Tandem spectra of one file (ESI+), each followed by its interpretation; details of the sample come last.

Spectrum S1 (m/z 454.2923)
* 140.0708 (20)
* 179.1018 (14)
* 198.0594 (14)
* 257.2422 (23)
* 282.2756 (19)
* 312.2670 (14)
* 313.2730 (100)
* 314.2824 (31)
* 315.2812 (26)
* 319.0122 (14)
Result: lysophosphatidylethanolamine; LPE 16:0; C21H44NO7P; [M+H]+. Eluted at 6.7 min.
Assigned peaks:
313.2730 C19H37O3+
140.0708 C7H10NO2+

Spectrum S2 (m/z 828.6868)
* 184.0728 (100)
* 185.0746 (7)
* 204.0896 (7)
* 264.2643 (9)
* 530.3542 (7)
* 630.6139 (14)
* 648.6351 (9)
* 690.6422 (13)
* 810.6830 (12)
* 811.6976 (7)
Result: [M+H]+ of PC O-40:2, C48H94NO7P (rule-based lipid annotation). Eluted at 7.1 min.
Assigned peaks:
690.6422 C44H84NO4+

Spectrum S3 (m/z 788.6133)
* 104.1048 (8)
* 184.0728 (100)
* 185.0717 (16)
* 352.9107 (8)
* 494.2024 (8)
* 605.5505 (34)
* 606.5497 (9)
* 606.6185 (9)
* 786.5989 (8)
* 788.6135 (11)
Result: [M+H]+ of PC 36:1, C44H86NO8P (rule-based lipid annotation). Eluted at 7.1 min.
Assigned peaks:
788.6135 precursor
606.6185 C40H80NO2+
605.5505 C39H73O4+

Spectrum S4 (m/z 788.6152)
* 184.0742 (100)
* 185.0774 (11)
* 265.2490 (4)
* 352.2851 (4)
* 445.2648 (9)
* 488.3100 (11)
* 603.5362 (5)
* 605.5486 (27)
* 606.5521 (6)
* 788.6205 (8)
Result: [M+H]+ of PC 36:1, C44H86NO8P (rule-based lipid annotation). Only the total of carbons and double bonds is known. Eluted at 7.7 min.
Assigned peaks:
788.6205 precursor
605.5486 C39H73O4+
603.5362 C39H71O4+
352.2851 C21H38NO3+

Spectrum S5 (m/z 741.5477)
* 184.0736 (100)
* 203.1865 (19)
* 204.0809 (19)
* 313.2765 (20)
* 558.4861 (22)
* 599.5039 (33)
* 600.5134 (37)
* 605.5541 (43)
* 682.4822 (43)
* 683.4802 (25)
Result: Unknown. Eluted at 8.3 min.

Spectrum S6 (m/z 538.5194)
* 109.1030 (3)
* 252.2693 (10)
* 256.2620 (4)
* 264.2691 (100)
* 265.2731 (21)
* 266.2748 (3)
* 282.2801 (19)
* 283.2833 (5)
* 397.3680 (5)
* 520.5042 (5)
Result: Level 3: Cer 18:1;O2/16:0 | C34H67NO3 | [M+H]+. Eluted at 8.8 min.
Assigned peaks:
397.3680 C25H49O3+
282.2801 C18H36NO+
264.2691 C18H34N+
252.2693 C17H34N+

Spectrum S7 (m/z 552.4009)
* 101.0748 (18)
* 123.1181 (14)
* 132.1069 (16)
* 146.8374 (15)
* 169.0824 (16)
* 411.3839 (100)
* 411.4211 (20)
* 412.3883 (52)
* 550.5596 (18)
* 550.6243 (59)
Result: Lipid: LPE 23:0 (C28H58NO7P, [M+H]+). Branching and the place of the chain on the backbone are not determined. Eluted at 9.3 min.
Assigned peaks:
411.4211 C27H55O2+
411.3839 C26H51O3+

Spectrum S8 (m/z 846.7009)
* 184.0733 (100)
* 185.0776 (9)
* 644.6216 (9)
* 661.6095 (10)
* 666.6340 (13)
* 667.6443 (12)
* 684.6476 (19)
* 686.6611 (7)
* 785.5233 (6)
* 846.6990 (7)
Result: No confident match or formula. Eluted at 9.5 min.

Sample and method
Organism or sample type: Homo sapiens sputum microbiota with fermented food microbes
Acquired on: maXis
Treatment: co-culture with fermented food FF13
Material: cystic fibrosis sputum
Project: CF Sputum vs. Food
Accession: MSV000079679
